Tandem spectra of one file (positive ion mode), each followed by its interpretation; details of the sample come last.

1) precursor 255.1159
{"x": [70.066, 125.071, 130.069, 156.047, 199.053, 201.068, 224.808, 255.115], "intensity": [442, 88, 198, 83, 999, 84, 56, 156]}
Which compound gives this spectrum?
Composition C12H19N2O2S+; not identified further. Likely class: Carboxylic acids and derivatives. Observed at 3.3 min.
Peak formulas, by exact mass: 70.066 C4H8N+; 125.071 C6H9N2O+; 130.069 C6H12NS+; 156.047 C7H10NOS+ (C5H9NO lost); 199.053 C8H11N2O2S+ (C4H8 lost); 255.115 precursor

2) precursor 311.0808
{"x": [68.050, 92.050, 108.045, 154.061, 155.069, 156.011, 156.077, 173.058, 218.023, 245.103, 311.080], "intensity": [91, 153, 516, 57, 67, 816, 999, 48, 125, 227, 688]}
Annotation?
[M+H]+ of Sulfadimethoxine (C12H14N4O4S); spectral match. O=S(=O)(Nc1cc(OC)nc(OC)n1)c1ccc(N)cc1. Compound class: Benzenoids > Benzene and substituted derivatives. Observed at 3.4 min.
Peak formulas, by exact mass: 68.050 C4H6N+; 92.050 C6H6N+ (piece *c1ccc(N)cc1); 108.045 C6H6NO+; 154.061 C6H8N3O2+ (piece *Nc1cc(OC)nc(OC)n1); 156.011 C6H6NO2S+ (piece *S(=O)(=O)c1ccc(N)cc1); 156.077 C6H10N3O2+ (piece *Nc1cc(OC)nc(OC)n1); 218.023 C6H8N3O4S+ (piece *S(=O)(=O)Nc1cc(OC)nc(OC)n1); 245.103 C12H13N4O2+ (H2O2S lost); 311.080 precursor

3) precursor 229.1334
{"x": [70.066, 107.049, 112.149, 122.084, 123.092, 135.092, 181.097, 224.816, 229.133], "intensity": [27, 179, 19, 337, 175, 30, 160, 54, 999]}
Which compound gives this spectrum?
Tentative composition C14H17N2O+. Observed at 3.4 min.
Peak formulas, by exact mass: 70.066 C4H8N+; 107.049 C7H7O+; 122.084 C7H10N2+•; 123.092 C7H11N2+; 135.092 C8H11N2+ (C6H6O lost); 229.133 precursor

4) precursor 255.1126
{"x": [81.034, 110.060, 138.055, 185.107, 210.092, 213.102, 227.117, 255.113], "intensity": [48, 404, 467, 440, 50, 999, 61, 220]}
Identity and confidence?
Composition C15H15N2O2+; not identified further. Observed at 3.4 min.
Peak formulas, by exact mass: 81.034 C5H5O+; 110.060 C6H8NO+; 138.055 C7H8NO2+; 185.107 C12H13N2+ (C3H2O2 lost); 210.092 C14H12NO+ (CH3NO lost); 213.102 C13H13N2O+ (C2H2O lost); 255.113 precursor
Candidates for C15H14N2O2 [M+H]+, with the chance of each: 0.25 3-[2-(1H-indol-3-yl)-2-oxoethylidene]piperidin-2-one, O=C1NCCCC1=CC(=O)c1c[nH]c2ccccc12; 0.75 other

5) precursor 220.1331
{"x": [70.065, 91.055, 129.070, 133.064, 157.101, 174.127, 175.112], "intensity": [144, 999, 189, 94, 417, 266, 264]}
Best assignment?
Likely formula C13H17NO2 ([M+H]+, ion C13H18NO2+). Observed at 3.5 min.
Peak formulas, by exact mass: 70.065 C4H8N+; 91.055 C7H7+; 129.070 C10H9+ (C3H9NO2 lost); 133.064 C9H9O+ (C4H9NO lost); 157.101 C12H13+ (CH5NO2 lost); 174.127 C12H16N+ (CH2O2 lost); 175.112 C12H15O+ (CH3NO lost)

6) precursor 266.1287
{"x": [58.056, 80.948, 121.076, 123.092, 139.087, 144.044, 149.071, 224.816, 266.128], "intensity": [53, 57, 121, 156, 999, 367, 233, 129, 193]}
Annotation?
Likely formula C16H15N3O ([M+H]+, ion C16H16N3O+). Likely class: Indoles and derivatives. Observed at 3.5 min.
Peak formulas, by exact mass: 121.076 C7H9N2+; 123.092 C7H11N2+; 139.087 C7H11N2O+; 144.044 C9H6NO+; 149.071 C8H9N2O+; 266.128 precursor

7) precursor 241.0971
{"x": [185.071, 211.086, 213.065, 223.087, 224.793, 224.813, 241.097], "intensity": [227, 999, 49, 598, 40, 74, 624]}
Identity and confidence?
Likely formula C14H12N2O2 ([M+H]+, ion C14H13N2O2+). Observed at 3.6 min.
Peak formulas, by exact mass: 185.071 C11H9N2O+ (C3H4O lost); 211.086 C13H11N2O+ (CH2O lost); 213.065 C12H9N2O2+ (C2H4 lost); 223.087 C14H11N2O+ (H2O lost); 241.097 precursor
Candidates for C14H12N2O2 [M+H]+, with the chance of each: 0.21 3-hydroxy-1-(9H-pyrido[3,4-b]indol-1-yl)propan-1-one, O=C(CCO)c1nccc2c1[nH]c1ccccc12 (in silico); 0.79 other

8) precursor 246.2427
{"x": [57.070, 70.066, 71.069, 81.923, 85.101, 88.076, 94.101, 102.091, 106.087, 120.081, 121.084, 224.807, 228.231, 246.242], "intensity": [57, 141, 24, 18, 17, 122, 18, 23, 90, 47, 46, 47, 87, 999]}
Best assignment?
Composition C14H32NO2+; not identified further. Observed at 4.0 min.
Peak formulas, by exact mass: 57.070 C4H9+; 85.101 C6H13+; 246.242 precursor

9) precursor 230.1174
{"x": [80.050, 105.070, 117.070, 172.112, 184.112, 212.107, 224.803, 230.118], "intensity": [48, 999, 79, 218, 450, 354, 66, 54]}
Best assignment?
Likely formula C14H15NO2 ([M+H]+, ion C14H16NO2+). Observed at 4.0 min.
Peak formulas, by exact mass: 80.050 C5H6N+; 105.070 C8H9+; 117.070 C9H9+; 172.112 C12H14N+ (C2H2O2 lost); 184.112 C13H14N+ (CH2O2 lost); 212.107 C14H14NO+ (H2O lost); 230.118 precursor
Candidates for C14H15NO2 [M+H]+, with the chance of each: 0.30 Ganodine, O=Cc1ccc(CO)n1CCc1ccccc1; 0.06 O=C(CO)c1cccn1CCc1ccccc1 (in silico); 0.64 other

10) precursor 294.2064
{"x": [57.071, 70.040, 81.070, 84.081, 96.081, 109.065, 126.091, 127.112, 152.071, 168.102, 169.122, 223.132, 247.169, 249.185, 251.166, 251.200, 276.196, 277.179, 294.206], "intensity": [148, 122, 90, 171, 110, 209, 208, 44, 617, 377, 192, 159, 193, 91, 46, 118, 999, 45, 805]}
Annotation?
Composition C17H28NO3+; not identified further. Likely class: Pyrans. Observed at 4.0 min.
Peak formulas, by exact mass: 57.071 C4H9+; 81.070 C6H9+; 84.081 C5H10N+; 96.081 C6H10N+; 109.065 C7H9O+; 126.091 C7H12NO+; 127.112 C8H15O+; 152.071 C8H10NO2+; 168.102 C9H14NO2+; 169.122 C10H17O2+; 223.132 C13H19O3+ (C4H9N lost); 247.169 C16H23O2+ (CH5NO lost); 249.185 C16H25O2+ (CH3NO lost); 251.200 C16H27O2+ (HNCO lost); 276.196 C17H26NO2+ (H2O lost); 277.179 C17H25O3+ (NH3 lost); 294.206 precursor

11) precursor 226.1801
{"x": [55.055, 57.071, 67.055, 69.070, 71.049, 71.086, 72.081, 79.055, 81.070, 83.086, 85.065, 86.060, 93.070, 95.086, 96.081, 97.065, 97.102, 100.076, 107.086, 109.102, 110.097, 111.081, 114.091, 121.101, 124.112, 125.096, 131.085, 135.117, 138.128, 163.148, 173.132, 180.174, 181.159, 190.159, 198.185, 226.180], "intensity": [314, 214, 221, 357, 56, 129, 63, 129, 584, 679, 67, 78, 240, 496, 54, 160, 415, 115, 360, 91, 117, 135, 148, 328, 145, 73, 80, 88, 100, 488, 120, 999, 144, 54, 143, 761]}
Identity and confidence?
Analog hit: FA 13:1;O2 | [M+H-H2O]+ | delta -0.9840 | +HN -O. (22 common, 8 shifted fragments) Ion formula C13H24NO2+. Suggests O replaced by NH (such as acid to amide). Treat the relationship as a lead only. Observed at 4.0 min.
Peak formulas, by exact mass: 55.055 C4H7+; 57.071 C4H9+; 67.055 C5H7+; 69.070 C5H9+; 71.049 C4H7O+; 71.086 C5H11+; 72.081 C4H10N+; 79.055 C6H7+; 81.070 C6H9+; 83.086 C6H11+; 85.065 C5H9O+; 93.070 C7H9+; 95.086 C7H11+; 96.081 C6H10N+; 97.065 C6H9O+; 97.102 C7H13+; 100.076 C5H10NO+; 107.086 C8H11+; 109.102 C8H13+; 110.097 C7H12N+; 111.081 C7H11O+; 114.091 C6H12NO+; 121.101 C9H13+; 124.112 C8H14N+; 125.096 C8H13O+; 135.117 C10H15+ (C3H9NO2 lost); 138.128 C9H16N+ (C4H8O2 lost); 163.148 C12H19+ (CH5NO2 lost); 180.174 C12H22N+ (CH2O2 lost); 181.159 C12H21O+ (CH3NO lost); 226.180 precursor

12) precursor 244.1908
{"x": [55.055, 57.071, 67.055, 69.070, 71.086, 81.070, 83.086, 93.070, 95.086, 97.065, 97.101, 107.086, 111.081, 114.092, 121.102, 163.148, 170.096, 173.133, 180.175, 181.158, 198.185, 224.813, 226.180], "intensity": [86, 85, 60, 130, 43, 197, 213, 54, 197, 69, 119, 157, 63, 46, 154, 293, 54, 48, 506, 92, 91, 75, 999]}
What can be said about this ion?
Likely formula C13H25NO3 ([M+H]+, ion C13H26NO3+). Likely class: Fatty Acyls. Observed at 4.0 min.
Peak formulas, by exact mass: 55.055 C4H7+; 57.071 C4H9+; 67.055 C5H7+; 69.070 C5H9+; 71.086 C5H11+; 81.070 C6H9+; 83.086 C6H11+; 93.070 C7H9+; 95.086 C7H11+; 97.065 C6H9O+; 97.101 C7H13+; 107.086 C8H11+; 111.081 C7H11O+; 114.092 C6H12NO+; 121.102 C9H13+; 163.148 C12H19+ (CH7NO3 lost); 173.133 C13H17+ (H9NO3 lost); 180.175 C12H22N+ (CH2O2 + H2O lost); 181.158 C12H21O+ (CH5NO2 lost); 198.185 C12H24NO+ (CH2O2 lost); 226.180 C13H24NO2+ (H2O lost)
Candidates for C13H25NO3 [M+H]+, with the chance of each: 0.21 13-amino-13-oxotridecanoic acid, NC(=O)CCCCCCCCCCCC(=O)O (in silico); 0.79 other

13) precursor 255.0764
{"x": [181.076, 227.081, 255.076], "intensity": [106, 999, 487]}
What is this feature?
Likely formula C14H10N2O3 ([M+H]+, ion C14H11N2O3+). Observed at 4.1 min.
Peak formulas, by exact mass: 181.076 C12H9N2+ (C2H2O3 lost); 227.081 C13H11N2O2+ (CO lost); 255.076 precursor
Candidates for C14H10N2O3 [M+H]+, with the chance of each: 0.15 9H-Pyrido(3,4-b)indole-3-carboxylic acid, 1-acetyl-, CC(=O)c1nc(C(=O)O)cc2c1[nH]c1ccccc12; 0.05 O=C(O)c1cc2c([nH]c3ccccc32)c(C=CO)n1 (in silico); 0.03 5-methyl-4-oxo-1H-1,10-phenanthroline-2-carboxylic acid, Cc1cc2cccnc2c2[nH]c(C(=O)O)cc(=O)c12; 0.77 other

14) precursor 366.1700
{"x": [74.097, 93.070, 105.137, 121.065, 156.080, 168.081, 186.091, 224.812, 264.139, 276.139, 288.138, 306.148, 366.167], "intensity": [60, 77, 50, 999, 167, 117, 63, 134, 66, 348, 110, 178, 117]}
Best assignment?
Composition C22H24NO4+; not identified further. Observed at 4.1 min.
Peak formulas, by exact mass: 74.097 C4H12N+; 93.070 C7H9+; 121.065 C8H9O+; 156.080 C11H10N+; 168.081 C12H10N+; 186.091 C12H12NO+; 264.139 C18H18NO+; 276.139 C19H18NO+ (C3H6O3 lost); 288.138 C20H18NO+ (C2H6O3 lost); 366.167 precursor

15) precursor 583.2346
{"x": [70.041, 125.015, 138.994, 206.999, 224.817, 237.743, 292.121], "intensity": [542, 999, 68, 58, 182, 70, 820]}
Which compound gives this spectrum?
Composition C30H37Cl2N6O2+; not identified further. Likely class: Benzene and substituted derivatives. Observed at 4.2 min.
Peak formulas, by exact mass: 125.015 C7H6Cl+; 138.994 C7H4ClO+; 292.121 C15H19ClN3O+

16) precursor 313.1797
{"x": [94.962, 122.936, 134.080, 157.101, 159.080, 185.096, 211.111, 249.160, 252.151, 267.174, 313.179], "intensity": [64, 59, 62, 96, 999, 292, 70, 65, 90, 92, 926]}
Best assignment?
Composition C20H25O3+; not identified further. Likely class: Prenol lipids. Observed at 4.3 min.
Peak formulas, by exact mass: 157.101 C12H13+; 159.080 C11H11O+; 185.096 C13H13O+; 211.111 C15H15O+; 267.174 C19H23O+ (CH2O2 lost); 313.179 precursor

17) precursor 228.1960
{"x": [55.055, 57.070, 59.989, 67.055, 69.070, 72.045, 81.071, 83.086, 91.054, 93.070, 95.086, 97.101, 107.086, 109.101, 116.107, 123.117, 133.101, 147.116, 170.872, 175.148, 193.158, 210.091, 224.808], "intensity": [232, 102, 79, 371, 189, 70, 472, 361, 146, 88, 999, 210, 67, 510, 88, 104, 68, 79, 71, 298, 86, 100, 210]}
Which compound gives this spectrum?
Composition C13H26NO2+; not identified further. Observed at 4.5 min.
Peak formulas, by exact mass: 55.055 C4H7+; 57.070 C4H9+; 67.055 C5H7+; 69.070 C5H9+; 72.045 C3H6NO+; 81.071 C6H9+; 83.086 C6H11+; 91.054 C7H7+; 93.070 C7H9+; 95.086 C7H11+; 97.101 C7H13+; 107.086 C8H11+; 109.101 C8H13+; 116.107 C6H14NO+; 123.117 C9H15+; 133.101 C10H13+ (C3H13NO2 lost); 147.116 C11H15+ (C2H11NO2 lost); 175.148 C13H19+ (2 H2O + NH3 lost); 193.158 C13H21O+ (H2O + NH3 lost)

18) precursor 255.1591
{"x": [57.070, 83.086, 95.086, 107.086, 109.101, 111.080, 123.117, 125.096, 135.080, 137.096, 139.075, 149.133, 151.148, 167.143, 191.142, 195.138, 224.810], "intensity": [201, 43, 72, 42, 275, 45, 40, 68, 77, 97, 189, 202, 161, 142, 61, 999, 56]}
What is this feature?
Likely formula C14H22O4 ([M+H]+, ion C14H23O4+). Observed at 4.5 min.
Peak formulas, by exact mass: 57.070 C4H9+; 83.086 C6H11+; 95.086 C7H11+; 107.086 C8H11+; 109.101 C8H13+; 111.080 C7H11O+; 123.117 C9H15+; 125.096 C8H13O+; 135.080 C9H11O+; 137.096 C9H13O+; 139.075 C8H11O2+; 149.133 C11H17+; 151.148 C11H19+; 167.143 C11H19O+ (C3H4O3 lost); 191.142 C13H19O+ (CH2O2 + H2O lost); 195.138 C12H19O2+ (C2H4O2 lost)

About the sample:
Species: Escherichia coli
MS platform: Q Exactive HF
Study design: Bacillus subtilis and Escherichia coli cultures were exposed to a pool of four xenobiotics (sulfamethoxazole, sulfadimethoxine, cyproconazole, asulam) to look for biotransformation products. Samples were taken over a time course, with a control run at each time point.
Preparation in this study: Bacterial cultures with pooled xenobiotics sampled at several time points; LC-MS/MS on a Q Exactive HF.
This injection: method: Q Exactive HF; time: time point 3
Study: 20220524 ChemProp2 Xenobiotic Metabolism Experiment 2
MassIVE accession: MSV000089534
